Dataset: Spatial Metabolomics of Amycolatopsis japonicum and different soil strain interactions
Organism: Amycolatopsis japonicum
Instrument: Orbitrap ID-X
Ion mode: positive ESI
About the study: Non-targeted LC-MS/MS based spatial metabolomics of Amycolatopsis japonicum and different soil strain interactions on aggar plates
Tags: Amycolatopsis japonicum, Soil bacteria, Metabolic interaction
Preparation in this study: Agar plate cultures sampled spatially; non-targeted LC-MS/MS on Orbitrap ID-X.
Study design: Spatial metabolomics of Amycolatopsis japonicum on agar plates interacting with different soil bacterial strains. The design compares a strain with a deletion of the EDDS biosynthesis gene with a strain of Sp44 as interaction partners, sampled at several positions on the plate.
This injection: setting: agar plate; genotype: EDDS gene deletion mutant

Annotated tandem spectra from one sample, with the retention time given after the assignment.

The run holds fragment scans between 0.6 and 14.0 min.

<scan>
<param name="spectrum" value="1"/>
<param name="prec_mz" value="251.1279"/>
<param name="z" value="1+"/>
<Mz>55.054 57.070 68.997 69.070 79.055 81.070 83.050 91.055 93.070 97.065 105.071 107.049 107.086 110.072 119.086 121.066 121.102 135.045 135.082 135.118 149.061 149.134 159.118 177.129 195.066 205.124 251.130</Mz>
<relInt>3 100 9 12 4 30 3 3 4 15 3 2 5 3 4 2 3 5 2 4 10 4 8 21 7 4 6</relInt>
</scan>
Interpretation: Ion C14H19O4+, likely [M+H]+ of C14H18O4; structure open. Observed at 9.3 min.
Structure candidates for C14H18O4 [M+H]+, most likely first: 3,6-ditert-butylfuro[3,2-b]furan-2,5-dione, CC(C)(C)C1=C2OC(=O)C(C(C)(C)C)=C2OC1=O (0.10) | 1,4-ditert-butylfuro[3,4-c]furan-3,6-dione, CC(C)(C)C1=C2C(=O)OC(C(C)(C)C)=C2C(=O)O1 (0.07) | C=CC1(C)COC(=O)C12OC(C(C)CC)=CC2=O (0.06) | other (0.77)
Peak assignments: 57.070 = C4H9+ (loss of C10H10O4) | 68.997 = C3HO2+ (loss of C11H18O2) | 69.070 = C5H9+ (loss of C9H10O4) | 79.055 = C6H7+ (loss of C8H12O4) | 81.070 = C6H9+ (loss of C8H10O4) | 97.065 = C6H9O+ (loss of C8H10O3) | 107.086 = C8H11+ (loss of C6H8O4) | 251.130 = precursor

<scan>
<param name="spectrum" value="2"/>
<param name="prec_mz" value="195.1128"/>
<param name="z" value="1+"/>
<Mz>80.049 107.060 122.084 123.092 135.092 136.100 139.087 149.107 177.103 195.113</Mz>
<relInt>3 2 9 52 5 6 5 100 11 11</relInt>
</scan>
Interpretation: Ion C10H15N2O2+, likely [M+H]+ of C10H14N2O2; structure open. Likely class: Diazines. Observed at 3.6 min.
Structure candidates for C10H14N2O2 [M+H]+, most likely first: 4-(5,6-dimethylpyrazin-2-yl)butanoic acid, Cc1ncc(CCCC(=O)O)nc1C (0.10) | Cc1cnc(C)c(CCCC(=O)O)n1 (in silico) (0.07) | Cc1cnc(CCCC(=O)O)c(C)n1 (in silico) (0.04) | other (0.79)
Peak assignments: 123.092 = C7H11N2+ (loss of C3H4O2) | 135.092 = C8H11N2+ (loss of C2H4O2) | 139.087 = C7H11N2O+ (loss of C3H4O) | 149.107 = C9H13N2+ (loss of CH2O2) | 177.103 = C10H13N2O+ (loss of H2O) | 195.113 = precursor

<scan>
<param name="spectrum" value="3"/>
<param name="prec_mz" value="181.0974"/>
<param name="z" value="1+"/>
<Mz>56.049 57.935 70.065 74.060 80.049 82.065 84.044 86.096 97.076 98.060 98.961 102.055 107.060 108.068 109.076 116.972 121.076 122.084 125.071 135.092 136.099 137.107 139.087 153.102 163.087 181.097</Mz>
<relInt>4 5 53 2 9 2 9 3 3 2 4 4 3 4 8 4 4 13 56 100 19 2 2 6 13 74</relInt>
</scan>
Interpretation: Ion formula C9H13N2O2+; adduct and structure open. May be an in-source fragment. Observed at 3.3 min.
Peak assignments: 56.049 = C3H6N+ (loss of C6H7NO2) | 70.065 = C4H8N+ (loss of C5H5NO2) | 80.049 = C5H6N+ (loss of C4H7NO2) | 84.044 = C4H6NO+ (loss of C5H7NO) | 109.076 = C6H9N2+ (loss of C3H4O2) | 122.084 = C7H10N2+• | 125.071 = C6H9N2O+ (loss of C3H4O) | 135.092 = C8H11N2+ (loss of CH2O2) | 136.099 = C8H12N2+• | 153.102 = C8H13N2O+ (loss of CO) | 163.087 = C9H11N2O+ (loss of H2O) | 181.097 = precursor

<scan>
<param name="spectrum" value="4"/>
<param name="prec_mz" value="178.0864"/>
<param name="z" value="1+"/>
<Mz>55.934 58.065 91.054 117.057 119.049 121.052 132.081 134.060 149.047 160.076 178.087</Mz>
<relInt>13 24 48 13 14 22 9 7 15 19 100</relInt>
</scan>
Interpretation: Ion formula C10H12NO2+; adduct and structure open. Observed at 4.4 min.
Peak assignments: 58.065 = C3H8N+ (loss of C7H4O2) | 91.054 = C7H7+ (loss of C3H5NO2) | 117.057 = C8H7N+• | 119.049 = C8H7O+ (loss of C2H5NO) | 121.052 = C7H7NO+• | 132.081 = C9H10N+ (loss of CH2O2) | 134.060 = C8H8NO+ (loss of C2H4O) | 149.047 = C8H7NO2+• | 160.076 = C10H10NO+ (loss of H2O) | 178.087 = precursor

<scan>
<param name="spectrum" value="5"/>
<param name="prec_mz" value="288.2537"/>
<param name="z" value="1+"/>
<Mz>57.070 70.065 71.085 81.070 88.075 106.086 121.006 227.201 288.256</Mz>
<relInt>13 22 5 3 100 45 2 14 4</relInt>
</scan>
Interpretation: Putatively Lauryl diethanolamide (C16H33NO3, [M+H]+): CCCCCCCCCCCC(=O)N(CCO)CCO Branching and double-bond position are not determined by this spectrum. (Lipids and lipid-like molecules > Fatty Acyls). Observed at 8.7 min.
Peak assignments: 57.070 = C4H9+ | 70.065 = C4H8N+ | 71.085 = C5H11+ | 81.070 = C6H9+ | 88.075 = C4H10NO+ | 106.086 = C4H12NO2+ (loss of C12H22O) | 227.201 = C14H27O2+ (loss of C2H7NO) | 288.256 = precursor

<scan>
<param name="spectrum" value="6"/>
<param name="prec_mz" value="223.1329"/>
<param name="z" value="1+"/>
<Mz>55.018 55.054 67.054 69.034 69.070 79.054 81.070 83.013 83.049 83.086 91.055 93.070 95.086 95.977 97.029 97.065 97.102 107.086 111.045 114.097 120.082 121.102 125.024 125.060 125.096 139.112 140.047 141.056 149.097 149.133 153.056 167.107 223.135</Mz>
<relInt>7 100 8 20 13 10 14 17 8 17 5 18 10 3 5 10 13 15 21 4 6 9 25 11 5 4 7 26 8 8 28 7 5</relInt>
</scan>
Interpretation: Ion formula C13H19O3+; adduct and structure open. Observed at 5.1 min.
Peak assignments: 55.018 = C3H3O+ (loss of C10H16O2) | 55.054 = C4H7+ (loss of C9H12O3) | 67.054 = C5H7+ (loss of C8H12O3) | 69.034 = C4H5O+ (loss of C9H14O2) | 69.070 = C5H9+ (loss of C8H10O3) | 79.054 = C6H7+ (loss of C7H12O3) | 81.070 = C6H9+ (loss of C7H10O3) | 83.013 = C4H3O2+ (loss of C9H16O) | 83.049 = C5H7O+ (loss of C8H12O2) | 83.086 = C6H11+ (loss of C7H8O3) | 91.055 = C7H7+ (loss of C6H12O3) | 93.070 = C7H9+ (loss of C6H10O3) | 95.086 = C7H11+ (loss of C6H8O3) | 97.029 = C5H5O2+ (loss of C8H14O) | 97.065 = C6H9O+ (loss of C7H10O2) | 97.102 = C7H13+ (loss of C6H6O3) | 107.086 = C8H11+ (loss of C5H8O3) | 111.045 = C6H7O2+ (loss of C7H12O) | 121.102 = C9H13+ (loss of C4H6O3) | 125.024 = C6H5O3+ (loss of C7H14) | 125.060 = C7H9O2+ (loss of C6H10O) | 125.096 = C8H13O+ (loss of C5H6O2) | 149.097 = C10H13O+ (loss of C3H6O2) | 149.133 = C11H17+ (loss of C2H2O3) | 167.107 = C10H15O2+ (loss of C3H4O) | 223.135 = precursor

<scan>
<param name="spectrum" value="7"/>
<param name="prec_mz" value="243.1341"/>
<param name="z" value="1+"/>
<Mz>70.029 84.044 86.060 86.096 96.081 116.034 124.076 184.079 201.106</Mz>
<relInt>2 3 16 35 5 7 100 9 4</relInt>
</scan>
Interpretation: Ion formula C11H19N2O4+; adduct and structure open. Observed at 3.0 min.
Peak assignments: 86.060 = C4H8NO+ (loss of C7H11NO3) | 86.096 = C5H12N+ (loss of C6H7NO4) | 96.081 = C6H10N+ (loss of C5H9NO4) | 116.034 = C4H6NO3+ (loss of C7H13NO) | 124.076 = C7H10NO+ (loss of C4H9NO3)

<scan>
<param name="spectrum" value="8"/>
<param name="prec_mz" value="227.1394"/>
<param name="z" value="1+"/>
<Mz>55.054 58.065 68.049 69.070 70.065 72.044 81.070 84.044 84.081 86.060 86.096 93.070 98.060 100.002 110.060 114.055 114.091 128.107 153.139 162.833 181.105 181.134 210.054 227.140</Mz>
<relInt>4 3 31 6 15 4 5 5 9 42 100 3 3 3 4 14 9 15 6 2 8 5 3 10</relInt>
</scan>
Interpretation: Tentative: cyclo(L-Leu-L-4-Hyp) (C11H18N2O3, [M+H]+), CC(C)CC1NC(=O)C2CC(O)CN2C1=O, or a close isomer. Compound class: Carboxylic acids and derivatives. Observed at 3.1 min.
Peak assignments: 58.065 = C3H8N+ (loss of C8H11NO3) | 68.049 = C4H6N+ (loss of C7H13NO3) | 69.070 = C5H9+ (loss of C6H10N2O3) | 70.065 = C4H8N+ (loss of C7H11NO3) | 72.044 = C3H6NO+ (loss of C8H13NO2) | 81.070 = C6H9+ (loss of C5H10N2O3) | 86.060 = C4H8NO+ (loss of C7H11NO2) | 86.096 = C5H12N+ (loss of C6H7NO3) | 93.070 = C7H9+ (loss of C4H10N2O3) | 114.055 = C5H8NO2+ (loss of C6H11NO) | 114.091 = C6H12NO+ (loss of C5H7NO2) | 128.107 = C7H14NO+ (loss of C4H5NO2) | 153.139 = C9H17N2+ (loss of C2H2O3) | 181.134 = C10H17N2O+ (loss of CH2O2) | 227.140 = precursor

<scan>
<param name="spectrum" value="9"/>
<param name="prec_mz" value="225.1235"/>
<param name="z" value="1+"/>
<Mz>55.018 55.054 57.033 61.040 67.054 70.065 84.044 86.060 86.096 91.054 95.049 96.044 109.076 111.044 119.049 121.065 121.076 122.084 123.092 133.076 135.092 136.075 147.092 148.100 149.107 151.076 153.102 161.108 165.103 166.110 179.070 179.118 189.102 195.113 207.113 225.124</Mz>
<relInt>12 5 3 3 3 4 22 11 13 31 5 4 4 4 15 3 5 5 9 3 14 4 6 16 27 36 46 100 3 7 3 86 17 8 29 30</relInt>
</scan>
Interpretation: Ion C11H17N2O3+, likely [M+H]+ of C11H16N2O3; structure open. Observed at 3.0 min.
Peak assignments: 55.018 = C3H3O+ (loss of C8H14N2O2) | 55.054 = C4H7+ (loss of C7H10N2O3) | 84.044 = C4H6NO+ (loss of C7H11NO2) | 86.060 = C4H8NO+ (loss of C7H9NO2) | 86.096 = C5H12N+ (loss of C6H5NO3) | 91.054 = C7H7+ (loss of C4H10N2O3) | 95.049 = C6H7O+ (loss of C5H10N2O2) | 96.044 = C5H6NO+ (loss of C6H11NO2) | 111.044 = C6H7O2+ (loss of C5H10N2O) | 119.049 = C8H7O+ (loss of C3H10N2O2) | 121.076 = C7H9N2+ (loss of C4H8O3) | 123.092 = C7H11N2+ (loss of C4H6O3) | 135.092 = C8H11N2+ (loss of C3H6O3) | 147.092 = C9H11N2+ (loss of C2H6O3) | 148.100 = C9H12N2+• | 149.107 = C9H13N2+ (loss of C2H4O3) | 151.076 = C9H11O2+ (loss of C2H6N2O) | 153.102 = C8H13N2O+ (loss of C3H4O2) | 161.108 = C10H13N2+ (loss of CH2O2 + H2O) | 179.118 = C10H15N2O+ (loss of CH2O2) | 189.102 = C11H13N2O+ (loss of 2 H2O) | 195.113 = C10H15N2O2+ (loss of CH2O) | 207.113 = C11H15N2O2+ (loss of H2O) | 225.124 = precursor

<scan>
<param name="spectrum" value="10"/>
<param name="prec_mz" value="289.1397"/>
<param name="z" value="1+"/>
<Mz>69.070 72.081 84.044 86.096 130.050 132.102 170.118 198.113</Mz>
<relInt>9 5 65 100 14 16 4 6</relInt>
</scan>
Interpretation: Ion C12H21N2O6+, likely [M+H]+ of C12H20N2O6; structure open. Likely class: Carboxylic acids and derivatives. Observed at 3.4 min.
Peak assignments: 69.070 = C5H9+ | 72.081 = C4H10N+ | 84.044 = C4H6NO+ | 86.096 = C5H12N+ | 130.050 = C5H8NO3+ (loss of C7H13NO3) | 132.102 = C6H14NO2+ (loss of C6H7NO4) | 170.118 = C9H16NO2+ (loss of C3H5NO4) | 198.113 = C10H16NO3+ (loss of C2H5NO3)

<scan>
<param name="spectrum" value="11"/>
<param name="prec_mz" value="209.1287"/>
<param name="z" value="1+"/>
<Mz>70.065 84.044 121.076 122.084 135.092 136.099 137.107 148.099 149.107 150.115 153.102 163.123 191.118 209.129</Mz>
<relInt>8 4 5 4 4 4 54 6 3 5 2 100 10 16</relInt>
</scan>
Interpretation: Ion formula C11H17N2O2+; adduct and structure open. Observed at 4.6 min.
Peak assignments: 70.065 = C4H8N+ (loss of C7H9NO2) | 121.076 = C7H9N2+ (loss of C4H8O2) | 137.107 = C8H13N2+ (loss of C3H4O2) | 163.123 = C10H15N2+ (loss of CH2O2) | 191.118 = C11H15N2O+ (loss of H2O) | 209.129 = precursor

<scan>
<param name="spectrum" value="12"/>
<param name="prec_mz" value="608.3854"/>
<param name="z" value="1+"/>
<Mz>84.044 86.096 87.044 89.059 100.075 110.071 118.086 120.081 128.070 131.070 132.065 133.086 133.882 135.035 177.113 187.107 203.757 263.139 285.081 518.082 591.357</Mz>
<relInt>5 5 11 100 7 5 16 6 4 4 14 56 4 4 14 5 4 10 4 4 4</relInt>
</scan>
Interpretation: [M+NH4]+ of C26H54O14: HO-PEG13-OH, OCCOCCOCCOCCOCCOCCOCCOCCOCCOCCOCCOCCOCCO. Likely class: Organooxygen compounds. Observed at 4.3 min.
Structure candidates for C26H54O14 [M+NH4]+, most likely first: HO-PEG13-OH, OCCOCCOCCOCCOCCOCCOCCOCCOCCOCCOCCOCCOCCO (0.92) | other (0.08)
Peak assignments: 87.044 = C4H7O2+ | 89.059 = C4H9O2+ (*CCOCCO) | 131.070 = C6H11O3+ | 133.086 = C6H13O3+ (*CCOCCOCCO) | 177.113 = C8H17O4+ (*CCOCCOCCOCCO) | 285.081 = C9H17O10+ | 591.357 = C26H55O14+ (loss of NH3)

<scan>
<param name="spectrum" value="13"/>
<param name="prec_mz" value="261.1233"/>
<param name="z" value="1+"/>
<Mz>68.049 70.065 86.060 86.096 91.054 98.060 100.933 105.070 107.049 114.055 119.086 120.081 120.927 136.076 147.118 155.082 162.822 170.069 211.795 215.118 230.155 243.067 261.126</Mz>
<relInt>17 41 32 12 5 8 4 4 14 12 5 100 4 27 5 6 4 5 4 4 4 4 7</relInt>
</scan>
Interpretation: Ion formula C14H17N2O3+; adduct and structure open. Likely class: Carboxylic acids and derivatives. Observed at 6.8 min.
Peak assignments: 68.049 = C4H6N+ (loss of C10H11NO3) | 70.065 = C4H8N+ (loss of C10H9NO3) | 86.060 = C4H8NO+ (loss of C10H9NO2) | 86.096 = C5H12N+ (loss of C9H5NO3) | 91.054 = C7H7+ (loss of C7H10N2O3) | 98.060 = C5H8NO+ (loss of C9H9NO2) | 105.070 = C8H9+ (loss of C6H8N2O3) | 107.049 = C7H7O+ (loss of C7H10N2O2) | 114.055 = C5H8NO2+ (loss of C9H9NO) | 119.086 = C9H11+ (loss of C5H6N2O3) | 120.081 = C8H10N+ (loss of C6H7NO3) | 136.076 = C8H10NO+ (loss of C6H7NO2) | 155.082 = C7H11N2O2+ (loss of C7H6O) | 261.126 = precursor

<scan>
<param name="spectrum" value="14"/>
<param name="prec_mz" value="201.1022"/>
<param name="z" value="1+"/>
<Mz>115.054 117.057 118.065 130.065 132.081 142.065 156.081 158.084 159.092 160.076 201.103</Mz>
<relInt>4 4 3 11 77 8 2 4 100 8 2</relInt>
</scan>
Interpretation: Ion formula C12H13N2O+; adduct and structure open. Observed at 4.5 min.
Peak assignments: 130.065 = C9H8N+ (loss of C3H5NO) | 132.081 = C9H10N+ (loss of C3H3NO) | 142.065 = C10H8N+ (loss of C2H5NO) | 159.092 = C10H11N2+ (loss of C2H2O) | 160.076 = C10H10NO+ (loss of C2H3N) | 201.103 = precursor

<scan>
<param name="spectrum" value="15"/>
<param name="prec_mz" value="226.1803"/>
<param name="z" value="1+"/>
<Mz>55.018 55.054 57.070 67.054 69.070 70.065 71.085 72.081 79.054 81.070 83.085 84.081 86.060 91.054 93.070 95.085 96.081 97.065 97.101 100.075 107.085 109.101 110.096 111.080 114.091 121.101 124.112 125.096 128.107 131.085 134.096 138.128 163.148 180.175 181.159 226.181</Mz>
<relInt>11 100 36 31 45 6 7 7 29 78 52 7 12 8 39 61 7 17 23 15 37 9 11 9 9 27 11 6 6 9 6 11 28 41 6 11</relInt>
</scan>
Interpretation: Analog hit: FA 13:1;O2 | [M+H-H2O]+ | delta -0.9840 | +HN -O. (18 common, 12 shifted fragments) Ion formula C13H24NO2+. Probably O replaced by NH (such as acid to amide); the site is not known. The formula is firmer than the structure. Observed at 6.9 min.
Peak assignments: 55.018 = C3H3O+ (loss of C10H21NO) | 55.054 = C4H7+ (loss of C9H17NO2) | 57.070 = C4H9+ (loss of C9H15NO2) | 67.054 = C5H7+ (loss of C8H17NO2) | 69.070 = C5H9+ (loss of C8H15NO2) | 70.065 = C4H8N+ (loss of C9H16O2) | 71.085 = C5H11+ (loss of C8H13NO2) | 72.081 = C4H10N+ (loss of C9H14O2) | 79.054 = C6H7+ (loss of C7H17NO2) | 81.070 = C6H9+ (loss of C7H15NO2) | 83.085 = C6H11+ (loss of C7H13NO2) | 84.081 = C5H10N+ (loss of C8H14O2) | 93.070 = C7H9+ (loss of C6H15NO2) | 95.085 = C7H11+ (loss of C6H13NO2) | 96.081 = C6H10N+ (loss of C7H14O2) | 97.065 = C6H9O+ (loss of C7H15NO) | 97.101 = C7H13+ (loss of C6H11NO2) | 100.075 = C5H10NO+ (loss of C8H14O) | 107.085 = C8H11+ (loss of C5H13NO2) | 109.101 = C8H13+ (loss of C5H11NO2) | 110.096 = C7H12N+ (loss of C6H12O2) | 111.080 = C7H11O+ (loss of C6H13NO) | 114.091 = C6H12NO+ (loss of C7H12O) | 121.101 = C9H13+ (loss of C4H11NO2) | 124.112 = C8H14N+ (loss of C5H10O2) | 125.096 = C8H13O+ (loss of C5H11NO) | 128.107 = C7H14NO+ (loss of C6H10O) | 138.128 = C9H16N+ (loss of C4H8O2) | 163.148 = C12H19+ (loss of CH5NO2) | 180.175 = C12H22N+ (loss of CH2O2) | 181.159 = C12H21O+ (loss of CH3NO) | 226.181 = precursor

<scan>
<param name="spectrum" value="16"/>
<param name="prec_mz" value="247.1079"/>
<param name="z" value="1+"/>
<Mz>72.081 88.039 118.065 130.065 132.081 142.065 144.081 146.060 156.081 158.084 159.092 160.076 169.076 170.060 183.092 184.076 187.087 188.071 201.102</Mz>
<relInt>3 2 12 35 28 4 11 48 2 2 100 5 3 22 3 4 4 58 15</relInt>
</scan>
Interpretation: C13H14N2O3, seen as [M+H]+. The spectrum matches N-Acetyltryptophan, CC(=O)NC(Cc1c[nH]c2ccccc12)C(=O)O (MSI level 2). No standard was run, so an isomer is possible. Observed at 4.5 min.
Peak assignments: 88.039 = C3H6NO2+ (loss of C10H9NO) | 118.065 = C8H8N+ (*c1c[nH]c2ccccc12) | 130.065 = C9H8N+ indolylmethyl (quinolinium) | 132.081 = C9H10N+ (*Cc1c[nH]c2ccccc12) | 142.065 = C10H8N+ (loss of C3H7NO3) | 144.081 = C10H10N+ (loss of C3H5NO3) | 146.060 = C9H8NO+ (loss of C4H7NO2) | 156.081 = C11H10N+ (loss of C2H5NO3) | 159.092 = C10H11N2+ tryptophan immonium | 160.076 = C10H10NO+ (loss of C3H5NO2) | 169.076 = C11H9N2+ (loss of C2H6O3) | 170.060 = C11H8NO+ (loss of C2H7NO2) | 183.092 = C12H11N2+ (loss of CH2O2 + H2O) | 184.076 = C12H10NO+ (loss of CH5NO2) | 187.087 = C11H11N2O+ (loss of C2H4O2) | 188.071 = C11H10NO2+ (*C(Cc1c[nH]c2ccccc12)C(=O)O) | 201.102 = C12H13N2O+ (loss of CH2O2)
